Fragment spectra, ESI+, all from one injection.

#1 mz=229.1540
[58.065 6] "C3H8N+", [60.080 7] "C3H10N+"
[70.065 38] "C4H8N+", [81.060 2]
[96.080 3] "C6H10N+", [98.060 2] "C5H8NO+"
[114.054 4] "C5H8NO2+", [124.075 2] "C7H10NO+"
[142.086 38] "C7H12NO2+", [229.154 100] "C11H21N2O3+ (precursor)"
Call: The ion is C11H21N2O3+. (p = 0.99). Retention 8.4 min. CE 35.
Ranked candidates for C11H20N2O3 [M]+: Tmap, CC(C(=O)N1CCCC1C(=O)[O-])[N+](C)(C)C: 0.30; none of these: 0.70

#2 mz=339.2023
[70.065 42] "C4H8N+", [72.080 22] "C4H10N+"
[86.060 25] "C4H8NO+", [91.112 11]
[114.055 17] "C5H8NO2+", [129.102 74] "C6H13N2O+"
[242.149 80] "C11H20N3O3+", [251.148 11]
[330.860 11], [339.202 100] "C16H27N4O4+ (precursor)"
Call: Likely formula C16H26N4O4 ([M+H]+, ion C16H27N4O4+). (p = 0.92). Retention 8.8 min. CE 35.

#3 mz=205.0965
[74.939 8], [118.065 73] "C8H8N+ from *c1c[nH]c2ccccc12"
[132.080 24] "C9H10N+ from *Cc1c[nH]c2ccccc12", [142.065 9] "C10H8N+"
[143.072 10] "C10H9N+•", [144.080 24] "C10H10N+"
[146.059 100] "C9H8NO+", [159.091 10] "C10H11N2+ tryptophan immonium"
[170.059 11] "C11H8NO+", [188.070 57] "C11H10NO2+"
Call: Tryptophan, C11H12N2O2, [M+H]+, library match (level 2). SMILES NC(Cc1c[nH]c2ccccc12)C(=O)O. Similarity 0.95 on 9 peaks. Retention 8.2 min. CE 35.

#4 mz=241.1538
[55.081 3], [58.065 22] "C3H8N+"
[70.065 4] "C4H8N+", [84.080 13] "C5H10N+"
[112.039 2] "C5H6NO2+", [128.106 3] "C7H14NO+"
[155.106 3] "C9H15O2+", [196.096 5] "C10H14NO3+"
[241.154 100] "C12H21N2O3+ (precursor)"
Call: The ion is C12H21N2O3+. Likely class: Carboxylic acids and derivatives. (p = 1.00). Retention 8.8 min. CE 35.
Ranked candidates: N,N-dimethyl-prolyl-proline, C[N+]1(C)CCCC1C(=O)N1CCCC1C(=O)O as [M]+: 0.30; CN(C)CCC=CC(=O)N1CCCC1C(=O)O as [M+H]+ (in silico): 0.03; none of these: 0.67

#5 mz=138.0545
[65.984 7], [94.065 17] "C6H8N+"
[110.059 31] "C6H8NO+", [138.054 100] "C7H8NO2+ (precursor)"
Call: The ion is C7H8NO2+. (p = 0.98). Retention 8.8 min. CE 35.

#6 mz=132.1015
[58.065 23] "C3H8N+", [59.073 13]
[86.096 100] "C5H12N+", [132.101 39] "C6H14NO2+ (precursor)"
Call: Likely formula C6H13NO2 ([M+H]+, ion C6H14NO2+). (p = 0.90). Retention 8.3 min. CE 35.
Ranked candidates for C6H13NO2 [M+H]+: Alanine betaine, CC(C(=O)[O-])[N+](C)(C)C: 0.25; Leucine, CC(C)CC(N)C(=O)O: 0.06; Isoleucine, CCC(C)C(N)C(=O)O: 0.06; none of these: 0.63

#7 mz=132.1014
[58.065 13] "C3H8N+", [59.073 8]
[69.069 20] "C5H9+", [86.096 100] "C5H12N+"
[132.101 17] "C6H14NO2+ (precursor)"
Call: Likely formula C6H13NO2 ([M+H]+, ion C6H14NO2+). (p = 0.90). Retention 8.4 min. CE 35.
Ranked candidates for C6H13NO2 [M+H]+: Alanine betaine, CC(C(=O)[O-])[N+](C)(C)C: 0.25; Leucine, CC(C)CC(N)C(=O)O: 0.06; Isoleucine, CCC(C)C(N)C(=O)O: 0.06; none of these: 0.63

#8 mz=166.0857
[79.054 2] "C6H7+", [93.069 5] "C7H9+"
[95.049 3] "C6H7O+", [103.054 26] "C8H7+"
[107.049 3] "C7H7O+", [120.080 100] "C8H10N+"
[131.048 2], [166.086 2] "C9H12NO2+ (precursor)"
Call: Phenylalanine, C9H11NO2, [M+H]+, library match (level 2). SMILES NC(Cc1ccccc1)C(=O)O. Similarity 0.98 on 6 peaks. Retention 8.2 min. CE 35.

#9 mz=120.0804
[91.054 28] "C7H7+", [95.049 49]
[100.997 13], [103.054 100] "C8H7+"
[105.044 18], [118.086 14]
[120.080 78] "C8H10N+ (precursor)"
Call: The ion is C8H10N+. Possibly formed in the source. (p = 1.00). Retention 8.3 min. CE 35.

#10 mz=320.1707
[70.065 17] "C4H8N+", [85.039 17] "C3H5N2O+"
[98.060 20] "C5H8NO+", [136.075 20] "C8H10NO+"
[216.100 15] "C13H14NO2+", [233.127 19] "C13H17N2O2+"
[261.122 82] "C14H17N2O3+", [320.171 100] "C15H22N5O3+ (precursor)"
Call: Likely formula C15H21N5O3 ([M+H]+, ion C15H22N5O3+). (p = 0.95). Retention 8.8 min. CE 35.
Ranked candidates for C15H21N5O3 [M+H]+: N=C(N)NCCCC1NC(=O)C(Cc2ccc(O)cc2)NC1=O: 0.50; none of these: 0.50

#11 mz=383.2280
[70.065 100] "C4H8N+", [116.070 26] "C5H10NO2+"
[123.902 16], [172.964 15]
[173.091 51] "C7H13N2O3+", [174.166 16]
[183.148 73] "C10H19N2O+", [211.143 26] "C11H19N2O2+"
[268.165 23] "C13H22N3O3+", [383.231 24] "C18H31N4O5+ (precursor)"
Call: Likely formula C18H30N4O5 ([M+H]+, ion C18H31N4O5+). (p = 0.95). Retention 8.7 min. CE 35.
Ranked candidates for C18H30N4O5 [M+H]+: CCC(C)C(NC(=O)C1CCCN1)C(=O)NCC(=O)N1CCCC1C(=O)O (in silico): 0.07; CC(C)CC(NC(=O)C1CCCN1)C(=O)NCC(=O)N1CCCC1C(=O)O (in silico): 0.06; none of these: 0.87

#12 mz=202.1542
[58.065 3], [84.080 4]
[144.101 100] "C7H14NO2+"
Call: The ion is C9H20N3O2+. (p = 0.97). Retention 8.3 min. CE 35.

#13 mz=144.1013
[58.065 17] "C3H8N+", [59.068 11]
[62.929 32], [84.080 5] "C5H10N+"
[85.076 12], [85.084 17]
[86.060 100] "C4H8NO+", [103.086 6]
[103.955 5], [121.966 26]
Call: The ion is C7H14NO2+. (p = 0.99). Retention 8.3 min. CE 35.

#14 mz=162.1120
[57.033 8] "C3H5O+", [58.065 5] "C3H8N+"
[59.073 2], [60.080 49] "C3H10N+"
[81.019 1], [85.028 33] "C4H5O2+"
[102.091 25] "C5H12NO+", [103.038 55] "C4H7O3+"
[159.914 1], [162.112 100] "C7H16NO3+ (precursor)"
Call: The ion is C7H16NO3+. (p = 1.00). Retention 8.8 min. CE 35.

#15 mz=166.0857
[79.054 3] "C6H7+", [91.054 2] "C7H7+"
[93.069 4] "C7H9+", [95.049 2] "C6H7O+"
[103.054 27] "C8H7+", [107.049 2] "C7H7O+"
[120.080 100] "C8H10N+"
Call: [M+H]+ of Phenylalanine (C9H11NO2); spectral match. NC(Cc1ccccc1)C(=O)O. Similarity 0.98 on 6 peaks. Retention 8.2 min. CE 35.

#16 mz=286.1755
[70.065 100] "C4H8N+", [127.086 56] "C6H11N2O+"
[155.082 16] "C7H11N2O2+", [273.887 13]
Call: Likely formula C13H23N3O4 ([M+H]+, ion C13H24N3O4+). (p = 1.00). Retention 8.4 min. CE 35.

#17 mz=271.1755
[70.065 100] "C4H8N+", [72.080 49] "C4H10N+"
[96.019 17] "C3H2N3O+", [115.086 90] "C5H11N2O+"
[127.086 33] "C6H11N2O+", [148.036 16]
[155.081 22] "C7H11N2O2+", [172.108 25] "C7H14N3O2+"
Call: Likely formula C12H22N4O3 ([M+H]+, ion C12H23N4O3+). (p = 0.99). Retention 8.7 min. CE 35.
Ranked candidates for C12H22N4O3 [M+H]+: CC(C)C(N)C(=O)NCC(=O)N1CCCC1C(N)=O (in silico): 0.21; none of these: 0.79

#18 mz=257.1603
[65.097 17], [70.065 100] "C4H8N+"
[81.929 15], [127.086 63] "C6H11N2O+"
[129.102 31] "C6H13N2O+", [155.081 46] "C7H11N2O2+"
Call: Likely formula C11H20N4O3 ([M+H]+, ion C11H21N4O3+). (p = 0.98). Retention 8.8 min. CE 35.
Ranked candidates for C11H20N4O3 [M+H]+: CNC(=O)C(C)NC(=O)C1CCCN1C(=O)CN (in silico): 0.10; none of these: 0.90

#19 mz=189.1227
[71.961 38], [72.080 100] "C4H10N+"
[79.987 34], [115.087 34] "C5H11N2O+"
[143.117 57] "C7H15N2O+", [168.203 32]
Call: The ion is C8H17N2O3+. (p = 0.99). Retention 8.8 min. CE 35.
Ranked candidates for C8H16N2O3 [M+H]+: Val-L-Ala, CC(NC(=O)C(N)C(C)C)C(=O)O: 0.20; Ala-Val, CC(N)C(=O)NC(C(=O)O)C(C)C: 0.18; none of these: 0.62

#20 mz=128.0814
[56.049 2], [69.033 13] "C4H5O+"
[83.060 5] "C4H7N2+", [86.060 100] "C4H8NO+"
[111.055 11] "C5H7N2O+", [128.081 39] "C5H10N3O+ (precursor)"
Call: The ion is C5H10N3O+. (p = 1.00). Retention 8.2 min. CE 35.

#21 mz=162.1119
[57.033 7] "C3H5O+", [58.065 4] "C3H8N+"
[59.073 4], [60.080 45] "C3H10N+"
[85.028 34] "C4H5O2+", [102.091 26] "C5H12NO+"
[103.038 53] "C4H7O3+", [162.112 100] "C7H16NO3+ (precursor)"
Call: The ion is C7H16NO3+. (p = 1.00). Retention 8.7 min. CE 35.

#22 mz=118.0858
[58.065 100] "C3H8N+", [59.073 63]
[103.054 29], [114.886 23]
Call: The ion is C5H12NO2+. (p = 1.00). Retention 8.5 min. CE 35.

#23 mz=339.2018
[70.065 50] "C4H8N+", [72.080 31] "C4H10N+"
[86.060 21] "C4H8NO+", [114.054 10] "C5H8NO2+"
[129.102 91] "C6H13N2O+", [193.121 10] "C12H17O2+"
[211.106 10] "C10H15N2O3+", [242.149 100] "C11H20N3O3+"
[262.215 11], [339.202 86] "C16H27N4O4+ (precursor)"
Call: Likely formula C16H26N4O4 ([M+H]+, ion C16H27N4O4+). (p = 0.93). Retention 8.7 min. CE 35.

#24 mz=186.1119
[57.070 3] "C4H9+", [67.054 16] "C5H7+"
[70.065 18] "C4H8N+", [74.060 3] "C3H8NO+"
[95.049 11] "C6H7O+", [113.059 3] "C6H9O2+"
[126.091 28] "C7H12NO+", [150.091 3] "C9H12NO+"
[168.101 17] "C9H14NO2+", [186.112 100] "C9H16NO3+ (precursor)"
Call: The ion is C9H16NO3+. (p = 1.00). Retention 8.2 min. CE 35.

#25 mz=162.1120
[57.033 6] "C3H5O+", [58.065 6] "C3H8N+"
[60.080 46] "C3H10N+", [71.105 3]
[85.028 38] "C4H5O2+", [101.074 3]
[102.091 25] "C5H12NO+", [103.038 47] "C4H7O3+"
[120.090 3], [162.112 100] "C7H16NO3+ (precursor)"
Call: The ion is C7H16NO3+. (p = 1.00). Retention 8.5 min. CE 35.

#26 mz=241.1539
[58.065 21] "C3H8N+", [70.065 5] "C4H8N+"
[84.080 13] "C5H10N+", [98.096 2] "C6H12N+"
[121.104 2], [124.045 2]
[128.107 3] "C7H14NO+", [169.094 2]
[196.096 5] "C10H14NO3+", [241.154 100] "C12H21N2O3+ (precursor)"
Call: The ion is C12H21N2O3+. Likely class: Carboxylic acids and derivatives. (p = 1.00). Retention 8.7 min. CE 35.
Ranked candidates: N,N-dimethyl-prolyl-proline, C[N+]1(C)CCCC1C(=O)N1CCCC1C(=O)O as [M]+: 0.30; CN(C)CCC=CC(=O)N1CCCC1C(=O)O as [M+H]+ (in silico): 0.03; none of these: 0.67

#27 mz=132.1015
[50.048 5], [50.945 5]
[60.055 9], [68.068 6]
[69.070 14] "C5H9+", [72.055 34]
[72.080 6] "C4H10N+", [83.099 5]
[86.096 100] "C5H12N+", [90.054 11] "C3H8NO2+"
Call: Likely formula C6H13NO2 ([M+H]+, ion C6H14NO2+). (p = 0.96). Retention 8.6 min. CE 35.
Ranked candidates for C6H13NO2 [M+H]+: Leucine, CC(C)CC(N)C(=O)O: 0.35; Norleucine, CCCCC(N)C(=O)O: 0.04; none of these: 0.61

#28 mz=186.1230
[57.070 3], [70.065 100] "C4H8N+"
[116.971 3], [141.102 11] "C7H13N2O+"
[169.096 5] "C8H13N2O2+", [186.123 3] "C8H16N3O2+ (precursor)"
Call: The ion is C8H16N3O2+. (p = 1.00). Retention 8.3 min. CE 35.

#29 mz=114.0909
[68.049 23] "C4H6N+", [69.069 35] "C5H9+"
[70.065 16] "C4H8N+", [72.080 20] "C4H10N+"
[79.054 42] "C6H7+", [96.080 18] "C6H10N+"
[114.091 100] "C6H12NO+ (precursor)"
Call: The ion is C6H12NO+. (p = 0.99). Retention 8.3 min. CE 35.

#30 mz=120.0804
[53.038 4] "C4H5+", [77.038 9] "C6H5+"
[91.054 18] "C7H7+", [93.069 13] "C7H9+"
[95.049 38], [103.054 77] "C8H7+"
[104.113 3], [105.044 8]
[120.080 100] "C8H10N+ (precursor)"
Call: The ion is C8H10N+. Possibly formed in the source. (p = 1.00). Retention 8.2 min. CE 35.

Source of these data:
Acquired on: Obitrap ID-X Tribrid
Sample: method: HILIC, positive ESI, metabolomics; run type: pooled QC; material: Bone
Dataset: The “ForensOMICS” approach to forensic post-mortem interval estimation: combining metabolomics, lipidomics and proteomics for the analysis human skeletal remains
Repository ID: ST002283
